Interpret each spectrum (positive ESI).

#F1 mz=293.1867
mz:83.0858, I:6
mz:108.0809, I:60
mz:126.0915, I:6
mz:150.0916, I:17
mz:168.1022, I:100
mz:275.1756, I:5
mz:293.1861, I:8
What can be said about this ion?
Ion formula C16H25N2O3+; adduct and structure open. Eluted at 3.3 min.
Fragment ions: 293.1861 C16H25N2O3+ (precursor); 275.1756 C16H23N2O2+ (loss of H2O); 168.1022 C9H14NO2+; 150.0916 C9H12NO+; 126.0915 C7H12NO+; 108.0809 C7H10N+; 83.0858 C6H11+

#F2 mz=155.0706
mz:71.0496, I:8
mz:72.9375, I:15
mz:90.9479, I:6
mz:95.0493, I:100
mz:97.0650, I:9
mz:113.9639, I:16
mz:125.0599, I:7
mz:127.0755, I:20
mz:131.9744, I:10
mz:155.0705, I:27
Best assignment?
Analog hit: 3,4-Dimethoxy-5-hydroxybenzaldehyde | COc1cc(C=O)cc(O)c1OC | [M+H]+ | delta -27.9949 | -CO. Likely C8H10O3, observed as [M+H]+. The scaffold is a hypothesis. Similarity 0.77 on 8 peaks. Eluted at 3.3 min.
Fragment ions: 155.0705 C8H11O3+ (precursor); 127.0755 C7H11O2+ (loss of CO); 95.0493 C6H7O+ (loss of C2H4O2)

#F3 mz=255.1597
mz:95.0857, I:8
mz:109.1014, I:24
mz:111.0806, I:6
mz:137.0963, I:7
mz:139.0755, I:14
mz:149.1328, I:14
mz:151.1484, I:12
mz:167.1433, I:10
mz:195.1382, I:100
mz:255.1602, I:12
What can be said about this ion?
Ion formula C14H23O4+; adduct and structure open. Eluted at 3.3 min.
Fragment ions: 255.1602 C14H23O4+ (precursor); 195.1382 C12H19O2+ (loss of C2H4O2); 167.1433 C11H19O+ (loss of C3H4O3); 151.1484 C11H19+; 149.1328 C11H17+; 139.0755 C8H11O2+; 137.0963 C9H13O+; 111.0806 C7H11O+; 109.1014 C8H13+; 95.0857 C7H11+

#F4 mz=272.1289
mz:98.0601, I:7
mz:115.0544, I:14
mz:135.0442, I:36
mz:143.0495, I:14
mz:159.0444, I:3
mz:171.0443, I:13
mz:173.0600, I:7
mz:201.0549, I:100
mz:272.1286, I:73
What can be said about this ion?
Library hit: Piperyline; C16H17NO3; [M+H]+; O=C(C=CC=Cc1ccc2c(c1)OCO2)N1CCCC1. Class: Organoheterocyclic compounds > Benzodioxoles. Eluted at 3.4 min.
Fragment ions: 272.1286 C16H18NO3+ (precursor); 201.0549 C12H9O3+ (piece *C(=O)C=CC=Cc1ccc2c(c1)OCO2); 173.0600 C11H9O2+ (piece *C=CC=Cc1ccc2c(c1)OCO2); 171.0443 C11H7O2+; 159.0444 C10H7O2+; 143.0495 C10H7O+; 135.0442 C8H7O2+; 115.0544 C9H7+; 98.0601 C5H8NO+ (piece *C(=O)N1CCCC1)

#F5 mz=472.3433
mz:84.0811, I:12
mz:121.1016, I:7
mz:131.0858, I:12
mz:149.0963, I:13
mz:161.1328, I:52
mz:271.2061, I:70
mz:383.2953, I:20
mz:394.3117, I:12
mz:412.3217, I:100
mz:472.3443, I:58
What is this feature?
Ion formula C29H46NO4+; adduct and structure open. Eluted at 3.4 min.
Fragment ions: 472.3443 C29H46NO4+ (precursor); 412.3217 C27H42NO2+ (loss of C2H4O2); 394.3117 C27H40NO+ (loss of C2H6O3); 383.2953 C26H39O2+ (loss of C3H7NO2); 271.2061 C19H27O+; 161.1328 C12H17+; 149.0963 C10H13O+; 131.0858 C10H11+; 84.0811 C5H10N+

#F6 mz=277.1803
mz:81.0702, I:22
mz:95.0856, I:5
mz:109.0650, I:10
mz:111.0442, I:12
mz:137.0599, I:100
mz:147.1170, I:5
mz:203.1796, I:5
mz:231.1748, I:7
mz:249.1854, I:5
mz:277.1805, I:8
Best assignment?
Ion formula C17H25O3+; adduct and structure open. Eluted at 3.5 min.
Fragment ions: 277.1805 C17H25O3+ (precursor); 249.1854 C16H25O2+ (loss of CO); 231.1748 C16H23O+ (loss of CH2O2); 203.1796 C15H23+ (loss of C2H2O3); 147.1170 C11H15+; 137.0599 C8H9O2+; 111.0442 C6H7O2+; 109.0650 C7H9O+; 95.0856 C7H11+; 81.0702 C6H9+

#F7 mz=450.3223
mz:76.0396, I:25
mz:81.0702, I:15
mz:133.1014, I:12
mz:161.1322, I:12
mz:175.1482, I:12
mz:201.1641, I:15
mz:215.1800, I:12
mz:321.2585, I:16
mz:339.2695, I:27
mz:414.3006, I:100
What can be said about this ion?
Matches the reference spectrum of Glycoursodeoxycholic acid. Formula C26H43NO5, ion [M+H]+, structure CC12CCC(O)CC1CC(O)C1C2CCC2(C)C(C(C)CCC(=O)NCC(=O)O)CCC12. The isomer glycodeoxycholic acid (CC(CCC(=O)NCC(=O)O)C1CCC2C3CCC4CC(O)CCC4(C)C3CC(O)C12C) fits about as well. Eluted at 3.5 min.
Fragment ions: 414.3006 C26H40NO3+ (loss of 2 H2O); 339.2695 C24H35O+; 321.2585 C24H33+; 215.1800 C16H23+; 201.1641 C15H21+; 175.1482 C13H19+; 161.1322 C12H17+; 133.1014 C10H13+; 81.0702 C6H9+; 76.0396 C2H6NO2+

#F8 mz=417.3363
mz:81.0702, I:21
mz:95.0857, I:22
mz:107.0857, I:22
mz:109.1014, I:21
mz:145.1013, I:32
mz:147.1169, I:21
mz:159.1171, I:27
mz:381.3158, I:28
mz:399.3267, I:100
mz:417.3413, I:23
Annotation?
Ion formula C27H45O3+; adduct and structure open. Likely class: Steroids and steroid derivatives. Eluted at 3.5 min.
Fragment ions: 417.3413 C27H45O3+ (precursor); 399.3267 C27H43O2+ (loss of H2O); 381.3158 C27H41O+ (loss of 2 H2O); 159.1171 C12H15+; 147.1169 C11H15+; 145.1013 C11H13+; 109.1014 C8H13+; 107.0857 C8H11+; 95.0857 C7H11+; 81.0702 C6H9+

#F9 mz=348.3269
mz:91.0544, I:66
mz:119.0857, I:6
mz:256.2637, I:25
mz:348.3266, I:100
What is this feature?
Ion formula C23H42NO+; adduct and structure open. Likely class: Benzene and substituted derivatives. Eluted at 3.5 min.
Fragment ions: 348.3266 C23H42NO+ (precursor); 256.2637 C16H34NO+ (loss of C7H8); 119.0857 C9H11+; 91.0544 C7H7+

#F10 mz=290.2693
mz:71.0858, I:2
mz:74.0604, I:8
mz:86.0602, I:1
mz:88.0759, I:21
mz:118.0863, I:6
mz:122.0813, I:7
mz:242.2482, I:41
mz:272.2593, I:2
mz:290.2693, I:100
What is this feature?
Tentative composition C16H36NO3+. Eluted at 3.5 min.
Fragment ions: 290.2693 C16H36NO3+ (precursor); 272.2593 C16H34NO2+ (loss of H2O); 242.2482 C15H32NO+ (loss of CH4O2); 122.0813 C4H12NO3+; 118.0863 C5H12NO2+; 88.0759 C4H10NO+; 74.0604 C3H8NO+; 71.0858 C5H11+

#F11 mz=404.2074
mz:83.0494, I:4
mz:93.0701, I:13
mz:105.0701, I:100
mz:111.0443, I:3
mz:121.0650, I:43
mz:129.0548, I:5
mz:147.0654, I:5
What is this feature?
Ion C22H30NO6+, likely [M+NH4]+ of C22H26O6; structure open. Eluted at 3.5 min.
Ranked candidates for C22H26O6 [M+NH4]+: 29% Cc1ccc(C2OC3COC(c4ccc(C)cc4)OC3C(C(O)CO)O2)cc1; 9% Cc1ccc(C2OCC(C(O)C(O)C3COC(c4ccc(C)cc4)O3)O2)cc1; 4% Cc1ccccc1C1OC2COC(c3ccccc3C)OC2C(C(O)CO)O1; 3% Cc1ccc(C2OCC(C3OC(c4ccc(C)cc4)OC3C(O)CO)O2)cc1; 55% not listed
Fragment ions: 147.0654 C6H11O4+; 129.0548 C6H9O3+; 121.0650 C8H9O+; 105.0701 C8H9+; 93.0701 C7H9+

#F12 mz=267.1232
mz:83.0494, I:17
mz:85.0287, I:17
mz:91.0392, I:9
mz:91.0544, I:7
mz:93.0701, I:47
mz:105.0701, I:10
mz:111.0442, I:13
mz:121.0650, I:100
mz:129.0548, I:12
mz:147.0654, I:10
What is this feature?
Ion formula C14H19O5+; adduct and structure open. Eluted at 3.6 min.
Fragment ions: 147.0654 C6H11O4+; 129.0548 C6H9O3+; 121.0650 C8H9O+; 111.0442 C6H7O2+; 105.0701 C8H9+; 93.0701 C7H9+; 91.0544 C7H7+; 91.0392 C3H7O3+; 85.0287 C4H5O2+; 83.0494 C5H7O+

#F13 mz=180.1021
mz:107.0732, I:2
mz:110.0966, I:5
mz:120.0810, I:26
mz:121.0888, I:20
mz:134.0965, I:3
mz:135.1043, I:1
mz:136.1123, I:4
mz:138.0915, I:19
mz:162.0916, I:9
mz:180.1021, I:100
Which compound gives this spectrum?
Ion formula C10H14NO2+; adduct and structure open. Likely class: Pyridines and derivatives. Eluted at 3.6 min.
Fragment ions: 180.1021 C10H14NO2+ (precursor); 162.0916 C10H12NO+ (loss of H2O); 138.0915 C8H12NO+ (loss of C2H2O); 136.1123 C9H14N+ (loss of CO2); 134.0965 C9H12N+ (loss of CH2O2); 120.0810 C8H10N+ (loss of C2H4O2); 110.0966 C7H12N+ (loss of C3H2O2)

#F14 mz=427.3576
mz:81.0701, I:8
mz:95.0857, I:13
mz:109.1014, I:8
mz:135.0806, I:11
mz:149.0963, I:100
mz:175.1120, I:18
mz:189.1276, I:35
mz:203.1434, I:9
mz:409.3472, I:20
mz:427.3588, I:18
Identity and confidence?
Ion formula C29H47O2+; adduct and structure open. Likely class: Prenol lipids. Eluted at 3.6 min.
Ranked candidates for C29H46O2 [M+H]+: 16% CC(C)=CCCC(C)=CCCC(C)CCCC1(C)CCc2c(C)c(O)c(C)c(C)c2O1; 8% CC(=CCCC1(C)CCc2c(C)cc(C)c(C)c2O1)CCC=C(C)CCCC(C)CO (in silico); 76% not listed
Fragment ions: 427.3588 C29H47O2+ (precursor); 409.3472 C29H45O+ (loss of H2O); 203.1434 C14H19O+; 189.1276 C13H17O+; 175.1120 C12H15O+; 149.0963 C10H13O+; 135.0806 C9H11O+; 109.1014 C8H13+; 95.0857 C7H11+; 81.0701 C6H9+

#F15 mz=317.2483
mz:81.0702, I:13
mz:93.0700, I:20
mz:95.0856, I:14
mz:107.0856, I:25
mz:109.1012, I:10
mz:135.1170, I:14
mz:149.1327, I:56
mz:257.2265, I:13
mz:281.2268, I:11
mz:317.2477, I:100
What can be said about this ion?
Ion formula C21H33O2+; adduct and structure open. Likely class: Steroids and steroid derivatives. Eluted at 3.7 min.
Ranked candidates for C21H32O2 [M+H]+: 23% CC(=O)C1=CCC2C3CCC4CC(O)CCC4(C)C3CCC12C; 3% CC(=O)C1CC(=O)C2C3CCC4CCCCC4(C)C3CCC12C; 74% not listed
Fragment ions: 317.2477 C21H33O2+ (precursor); 281.2268 C21H29+ (loss of 2 H2O); 257.2265 C19H29+ (loss of C2H4O2); 149.1327 C11H17+; 135.1170 C10H15+; 109.1012 C8H13+; 107.0856 C8H11+; 95.0856 C7H11+; 93.0700 C7H9+; 81.0702 C6H9+

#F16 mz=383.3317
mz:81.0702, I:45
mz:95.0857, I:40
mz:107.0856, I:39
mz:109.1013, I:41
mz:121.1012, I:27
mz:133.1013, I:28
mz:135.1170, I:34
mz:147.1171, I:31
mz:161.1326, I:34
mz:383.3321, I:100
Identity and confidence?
Ion formula C27H43O+; adduct and structure open. Eluted at 3.8 min.
Fragment ions: 383.3321 C27H43O+ (precursor); 161.1326 C12H17+; 147.1171 C11H15+; 135.1170 C10H15+; 133.1013 C10H13+; 109.1013 C8H13+; 107.0856 C8H11+; 95.0857 C7H11+; 81.0702 C6H9+

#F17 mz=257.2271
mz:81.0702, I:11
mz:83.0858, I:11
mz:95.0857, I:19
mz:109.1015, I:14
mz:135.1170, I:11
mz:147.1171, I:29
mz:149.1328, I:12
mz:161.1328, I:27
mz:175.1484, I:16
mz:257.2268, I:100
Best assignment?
Ion formula C19H29+; adduct and structure open. Likely class: Steroids and steroid derivatives. Eluted at 3.8 min.
Fragment ions: 257.2268 C19H29+ (precursor); 175.1484 C13H19+ (loss of C6H10); 161.1328 C12H17+ (loss of C7H12); 149.1328 C11H17+; 147.1171 C11H15+; 135.1170 C10H15+; 109.1015 C8H13+; 95.0857 C7H11+; 83.0858 C6H11+; 81.0702 C6H9+

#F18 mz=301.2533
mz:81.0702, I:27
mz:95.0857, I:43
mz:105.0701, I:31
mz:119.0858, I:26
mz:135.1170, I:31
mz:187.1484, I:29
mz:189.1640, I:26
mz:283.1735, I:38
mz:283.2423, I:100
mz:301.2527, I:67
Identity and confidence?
Ion formula C21H33O+; adduct and structure open. Eluted at 3.8 min.
Ranked candidates for C21H32O [M+H]+: 22% Allylestrenol, C=CCC1(O)CCC2C3CCC4=CCCCC4C3CCC21C; 8% C=CC1=CCC2C3CCC4CC(O)CCC4(C)C3CCC12C; 70% not listed
Fragment ions: 301.2527 C21H33O+ (precursor); 283.2423 C21H31+ (loss of H2O); 189.1640 C14H21+; 187.1484 C14H19+; 135.1170 C10H15+; 119.0858 C9H11+; 105.0701 C8H9+; 95.0857 C7H11+; 81.0702 C6H9+

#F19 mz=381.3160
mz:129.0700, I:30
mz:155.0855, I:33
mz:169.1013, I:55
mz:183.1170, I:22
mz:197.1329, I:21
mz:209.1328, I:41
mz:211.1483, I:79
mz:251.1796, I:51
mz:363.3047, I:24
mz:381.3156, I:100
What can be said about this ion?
Ion formula C27H41O+; adduct and structure open. Likely class: Steroids and steroid derivatives. Eluted at 3.8 min.
Fragment ions: 381.3156 C27H41O+ (precursor); 363.3047 C27H39+ (loss of H2O); 251.1796 C19H23+; 211.1483 C16H19+; 209.1328 C16H17+; 197.1329 C15H17+; 183.1170 C14H15+; 169.1013 C13H13+; 155.0855 C12H11+; 129.0700 C10H9+

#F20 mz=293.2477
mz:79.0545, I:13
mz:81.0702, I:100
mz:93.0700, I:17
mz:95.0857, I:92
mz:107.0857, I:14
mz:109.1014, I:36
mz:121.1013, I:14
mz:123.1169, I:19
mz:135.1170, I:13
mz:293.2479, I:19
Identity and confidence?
Ion C19H33O2+, likely [M+H]+ of C19H32O2; structure open. Likely class: Fatty Acyls. Eluted at 3.8 min.
Fragment ions: 293.2479 C19H33O2+ (precursor); 135.1170 C10H15+; 123.1169 C9H15+; 109.1014 C8H13+; 107.0857 C8H11+; 95.0857 C7H11+; 93.0700 C7H9+; 81.0702 C6H9+; 79.0545 C6H7+

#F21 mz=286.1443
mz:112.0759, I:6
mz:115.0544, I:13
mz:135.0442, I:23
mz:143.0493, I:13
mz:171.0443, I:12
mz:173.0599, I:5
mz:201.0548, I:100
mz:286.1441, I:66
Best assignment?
Putatively Piperine (C17H19NO3, [M+H]+): O=C(C=CC=Cc1ccc2c(c1)OCO2)N1CCCCC1 A positional isomer or stereoisomer could give the same spectrum. Eluted at 3.9 min.
Fragment ions: 286.1441 C17H20NO3+ (precursor); 201.0548 C12H9O3+ (piece *C(=O)C=CC=Cc1ccc2c(c1)OCO2); 173.0599 C11H9O2+ (piece *C=CC=Cc1ccc2c(c1)OCO2); 171.0443 C11H7O2+; 143.0493 C10H7O+; 135.0442 C8H7O2+; 115.0544 C9H7+; 112.0759 C6H10NO+ (piece *C(=O)N1CCCCC1)

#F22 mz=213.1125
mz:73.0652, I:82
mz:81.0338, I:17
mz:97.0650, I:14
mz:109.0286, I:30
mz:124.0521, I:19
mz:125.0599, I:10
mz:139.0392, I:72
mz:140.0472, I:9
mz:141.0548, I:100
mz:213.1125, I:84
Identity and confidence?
Ion formula C11H17O4+; adduct and structure open. Eluted at 3.9 min.
Fragment ions: 213.1125 C11H17O4+ (precursor); 141.0548 C7H9O3+ (loss of C4H8O); 139.0392 C7H7O3+ (loss of C4H10O); 125.0599 C7H9O2+ (loss of C4H8O2); 124.0521 C7H8O2+•; 109.0286 C6H5O2+; 97.0650 C6H9O+; 81.0338 C5H5O+; 73.0652 C4H9O+

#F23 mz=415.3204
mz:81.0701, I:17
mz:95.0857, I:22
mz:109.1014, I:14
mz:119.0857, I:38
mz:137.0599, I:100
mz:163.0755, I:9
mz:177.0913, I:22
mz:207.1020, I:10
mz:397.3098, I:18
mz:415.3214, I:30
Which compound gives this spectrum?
Ion formula C27H43O3+; adduct and structure open. Eluted at 4.0 min.
Fragment ions: 415.3214 C27H43O3+ (precursor); 397.3098 C27H41O2+ (loss of H2O); 207.1020 C12H15O3+; 177.0913 C11H13O2+; 163.0755 C10H11O2+; 137.0599 C8H9O2+; 119.0857 C9H11+; 109.1014 C8H13+; 95.0857 C7H11+; 81.0701 C6H9+

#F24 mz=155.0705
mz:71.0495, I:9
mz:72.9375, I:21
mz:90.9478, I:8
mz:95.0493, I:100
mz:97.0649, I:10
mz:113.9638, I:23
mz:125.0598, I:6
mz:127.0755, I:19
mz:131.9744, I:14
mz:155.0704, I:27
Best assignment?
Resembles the [M+H]+ spectrum of 3,4-Dimethoxy-5-hydroxybenzaldehyde (COc1cc(C=O)cc(O)c1OC, m/z 183.0652); the precursor differs by -CO. Likely C8H10O3, observed as [M+H]+. The link is tentative. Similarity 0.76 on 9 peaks. Eluted at 4.0 min.
Fragment ions: 155.0704 C8H11O3+ (precursor); 127.0755 C7H11O2+ (loss of CO); 95.0493 C6H7O+ (loss of C2H4O2)

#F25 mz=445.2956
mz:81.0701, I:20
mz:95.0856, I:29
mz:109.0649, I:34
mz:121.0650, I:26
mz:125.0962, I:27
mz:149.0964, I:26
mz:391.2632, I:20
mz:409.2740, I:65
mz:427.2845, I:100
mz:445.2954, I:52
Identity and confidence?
Ion C27H41O5+, likely [M+H]+ of C27H40O5; structure open. Eluted at 4.2 min.
Ranked candidates for C27H40O5 [M+H]+: 19% CC1CCC2(OC1)OC1CC3C4CCC5=CC(O)C(O)CC5(C)C4CC(=O)C3(C)C1C2C; 5% CC1CCC2(OC1)OC1CC3C4CCC5CC(O)(O)CCC5(C)C4=CC(=O)C3(C)C1C2C; 76% not listed
Fragment ions: 445.2954 C27H41O5+ (precursor); 427.2845 C27H39O4+ (loss of H2O); 409.2740 C27H37O3+ (loss of 2 H2O); 391.2632 C27H35O2+ (loss of 3 H2O); 149.0964 C10H13O+; 125.0962 C8H13O+; 121.0650 C8H9O+; 109.0649 C7H9O+; 95.0856 C7H11+; 81.0701 C6H9+

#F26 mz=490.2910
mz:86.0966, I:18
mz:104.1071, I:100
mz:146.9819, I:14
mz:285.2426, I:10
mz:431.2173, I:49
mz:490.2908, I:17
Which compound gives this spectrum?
LPC 14:0, C22H46NO7P, [M+Na]+ (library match). The spectrum gives chain length, not branching or attachment site. Belongs to lysophosphatidylcholine. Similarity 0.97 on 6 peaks. Eluted at 4.2 min.
Fragment ions: 490.2908 C22H46NNaO7P+ (precursor); 431.2173 C19H37NaO7P+ (loss of C3H9N); 285.2426 C17H33O3+; 146.9819 C2H5NaO4P+; 104.1071 C5H14NO+; 86.0966 C5H12N+

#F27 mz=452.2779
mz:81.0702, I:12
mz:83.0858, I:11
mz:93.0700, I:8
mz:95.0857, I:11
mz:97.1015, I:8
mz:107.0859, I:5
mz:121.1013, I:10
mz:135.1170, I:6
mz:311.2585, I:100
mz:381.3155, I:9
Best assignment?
Level 3: LPE 16:1 | C21H42NO7P | [M+H]+. Eluted at 4.3 min.
Fragment ions: 311.2585 C19H35O3+; 135.1170 C10H15+; 107.0859 C8H11+; 97.1015 C7H13+; 95.0857 C7H11+; 93.0700 C7H9+; 83.0858 C6H11+; 81.0702 C6H9+

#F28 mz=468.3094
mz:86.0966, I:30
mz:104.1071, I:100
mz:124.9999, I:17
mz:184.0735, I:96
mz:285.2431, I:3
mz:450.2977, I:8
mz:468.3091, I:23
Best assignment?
Lipid: LPC 14:0 (C22H46NO7P, [M+H]+). Eluted at 4.3 min.
Fragment ions: 468.3091 C22H47NO7P+ (precursor); 450.2977 C22H45NO6P+ (loss of H2O); 184.0735 C5H15NO4P+; 124.9999 C2H6O4P+; 104.1071 C5H14NO+; 86.0966 C5H12N+

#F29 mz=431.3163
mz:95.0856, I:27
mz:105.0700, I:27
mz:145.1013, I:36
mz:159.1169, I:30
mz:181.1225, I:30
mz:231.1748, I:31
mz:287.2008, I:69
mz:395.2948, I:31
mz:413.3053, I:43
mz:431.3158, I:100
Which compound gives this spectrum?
Ion formula C27H43O4+; adduct and structure open. Eluted at 4.3 min.
Ranked candidates for C27H42O4 [M+H]+: 6% Pennogenin, CC1CCC2(OC1)OC1CC3C4CCC5=CC(O)CCC5(C)C4CCC3(C)C1(O)C2C; 5% CC1=C(CCC(C)CO)OC2CC3C4CCC5CC(O)CCC5(C)C4C(=O)CC3(C)C12; 4% CC1=C(CCC(C)CO)OC2CC3C4CCC5CC(O)CCC5(C)C4CC(=O)C3(C)C12; 85% not listed
Fragment ions: 431.3158 C27H43O4+ (precursor); 413.3053 C27H41O3+ (loss of H2O); 395.2948 C27H39O2+ (loss of 2 H2O); 287.2008 C19H27O2+; 231.1748 C16H23O+; 181.1225 C11H17O2+; 159.1169 C12H15+; 145.1013 C11H13+; 105.0700 C8H9+; 95.0856 C7H11+

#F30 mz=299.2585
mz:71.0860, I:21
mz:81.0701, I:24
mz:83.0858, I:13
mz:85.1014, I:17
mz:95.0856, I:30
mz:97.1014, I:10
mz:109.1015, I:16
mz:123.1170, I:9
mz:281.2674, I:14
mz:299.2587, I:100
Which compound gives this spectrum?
Ion formula C18H35O3+; adduct and structure open. Likely class: Glycerolipids. Eluted at 4.3 min.
Fragment ions: 299.2587 C18H35O3+ (precursor); 123.1170 C9H15+; 109.1015 C8H13+; 97.1014 C7H13+; 95.0856 C7H11+; 85.1014 C6H13+; 83.0858 C6H11+; 81.0701 C6H9+; 71.0860 C5H11+

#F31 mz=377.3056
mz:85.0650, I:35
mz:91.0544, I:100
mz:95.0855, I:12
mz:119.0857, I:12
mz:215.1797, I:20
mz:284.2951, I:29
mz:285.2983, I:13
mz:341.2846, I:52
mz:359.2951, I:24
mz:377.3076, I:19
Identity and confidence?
Ion formula C24H41O3+; adduct and structure open. Eluted at 4.3 min.
Ranked candidates for C24H40O3 [M+H]+: 21% CC(CCCO)C1CCC2=C3CCC4CC(O)CCC4(C)C3CC(O)C21C; 8% CC(CCC=O)C1CCC2C3C(O)CC4CC(O)CCC4(C)C3CCC12C; 71% not listed
Fragment ions: 377.3076 C24H41O3+ (precursor); 359.2951 C24H39O2+ (loss of H2O); 341.2846 C24H37O+ (loss of 2 H2O); 215.1797 C16H23+; 119.0857 C9H11+; 95.0855 C7H11+; 91.0544 C7H7+; 85.0650 C5H9O+

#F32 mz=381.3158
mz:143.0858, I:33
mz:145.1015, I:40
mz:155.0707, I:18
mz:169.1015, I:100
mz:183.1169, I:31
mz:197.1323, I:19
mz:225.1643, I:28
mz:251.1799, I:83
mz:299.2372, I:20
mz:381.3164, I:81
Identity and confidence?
Ion formula C27H41O+; adduct and structure open. Eluted at 4.3 min.
Fragment ions: 381.3164 C27H41O+ (precursor); 299.2372 C21H31O+ (loss of C6H10); 251.1799 C19H23+; 225.1643 C17H21+; 197.1323 C15H17+; 183.1169 C14H15+; 169.1015 C13H13+; 145.1015 C11H13+; 143.0858 C11H11+

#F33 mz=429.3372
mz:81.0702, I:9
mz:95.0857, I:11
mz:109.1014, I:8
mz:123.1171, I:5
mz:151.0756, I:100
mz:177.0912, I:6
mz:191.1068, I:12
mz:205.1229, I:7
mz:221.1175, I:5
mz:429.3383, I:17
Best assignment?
Ion formula C28H45O3+; adduct and structure open. Likely class: Prenol lipids. Eluted at 4.4 min.
Fragment ions: 429.3383 C28H45O3+ (precursor); 221.1175 C13H17O3+; 205.1229 C13H17O2+; 191.1068 C12H15O2+; 177.0912 C11H13O2+; 151.0756 C9H11O2+; 123.1171 C9H15+; 109.1014 C8H13+; 95.0857 C7H11+; 81.0702 C6H9+

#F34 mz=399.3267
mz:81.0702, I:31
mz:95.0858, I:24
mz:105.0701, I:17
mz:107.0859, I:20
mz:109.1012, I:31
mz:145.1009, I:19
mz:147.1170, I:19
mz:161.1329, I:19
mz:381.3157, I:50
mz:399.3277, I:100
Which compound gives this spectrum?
The ion is best explained as C27H43O2+. Eluted at 4.4 min.
Fragment ions: 399.3277 C27H43O2+ (precursor); 381.3157 C27H41O+ (loss of H2O); 161.1329 C12H17+; 147.1170 C11H15+; 145.1009 C11H13+; 109.1012 C8H13+; 107.0859 C8H11+; 105.0701 C8H9+; 95.0858 C7H11+; 81.0702 C6H9+

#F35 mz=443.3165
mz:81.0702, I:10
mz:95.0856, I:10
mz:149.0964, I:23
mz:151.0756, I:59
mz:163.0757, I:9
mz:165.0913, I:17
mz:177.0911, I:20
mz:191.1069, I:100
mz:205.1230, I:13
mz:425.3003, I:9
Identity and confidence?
Ion formula C28H43O4+; adduct and structure open. Likely class: Prenol lipids. Eluted at 4.4 min.
Fragment ions: 205.1230 C13H17O2+; 191.1069 C12H15O2+; 177.0911 C11H13O2+; 165.0913 C10H13O2+; 163.0757 C10H11O2+; 151.0756 C9H11O2+; 149.0964 C10H13O+; 95.0856 C7H11+; 81.0702 C6H9+

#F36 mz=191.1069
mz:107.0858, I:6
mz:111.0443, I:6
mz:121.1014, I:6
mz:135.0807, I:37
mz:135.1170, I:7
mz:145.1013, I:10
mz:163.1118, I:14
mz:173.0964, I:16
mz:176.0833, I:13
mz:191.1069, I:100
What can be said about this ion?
Ion formula C12H15O2+; adduct and structure open. Eluted at 4.4 min.
Fragment ions: 191.1069 C12H15O2+ (precursor); 176.0833 C11H12O2+•; 173.0964 C12H13O+ (loss of H2O); 163.1118 C11H15O+ (loss of CO); 145.1013 C11H13+ (loss of CH2O2); 135.1170 C10H15+ (loss of C2O2); 135.0807 C9H11O+ (loss of C3H4O); 111.0443 C6H7O2+ (loss of C6H8); 107.0858 C8H11+ (loss of C4H4O2)

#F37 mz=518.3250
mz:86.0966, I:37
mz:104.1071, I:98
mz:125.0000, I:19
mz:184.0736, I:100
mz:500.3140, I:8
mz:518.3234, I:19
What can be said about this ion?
lysophosphatidylcholine; LPC 18:3; C26H48NO7P; [M+H]+. Eluted at 4.4 min.
Fragment ions: 518.3234 C26H49NO7P+ (precursor); 500.3140 C26H47NO6P+ (loss of H2O); 184.0736 C5H15NO4P+; 125.0000 C2H6O4P+; 104.1071 C5H14NO+; 86.0966 C5H12N+

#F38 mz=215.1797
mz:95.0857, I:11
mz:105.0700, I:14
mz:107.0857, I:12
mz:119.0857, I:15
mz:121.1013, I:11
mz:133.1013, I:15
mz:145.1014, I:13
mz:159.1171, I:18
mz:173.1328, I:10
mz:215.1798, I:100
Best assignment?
Ion formula C16H23+; adduct and structure open. Eluted at 4.5 min.
Fragment ions: 215.1798 C16H23+ (precursor); 173.1328 C13H17+ (loss of C3H6); 159.1171 C12H15+ (loss of C4H8); 145.1014 C11H13+ (loss of C5H10); 133.1013 C10H13+ (loss of C6H10); 119.0857 C9H11+ (loss of C7H12); 107.0857 C8H11+; 105.0700 C8H9+; 95.0857 C7H11+

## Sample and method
Organisms in the study include: Homo sapiens, Solanum lycopersicum
MS platform: Q Exactive
Group: mixture percent fecal 1_fecal 2_tomato_serum: 0_50_0_50
Material: mixture of extracts
Method: C18-RTshift chromatography, positive mode, Q Exactive
Extract: 70/30 methanol/water, SPE
Dataset: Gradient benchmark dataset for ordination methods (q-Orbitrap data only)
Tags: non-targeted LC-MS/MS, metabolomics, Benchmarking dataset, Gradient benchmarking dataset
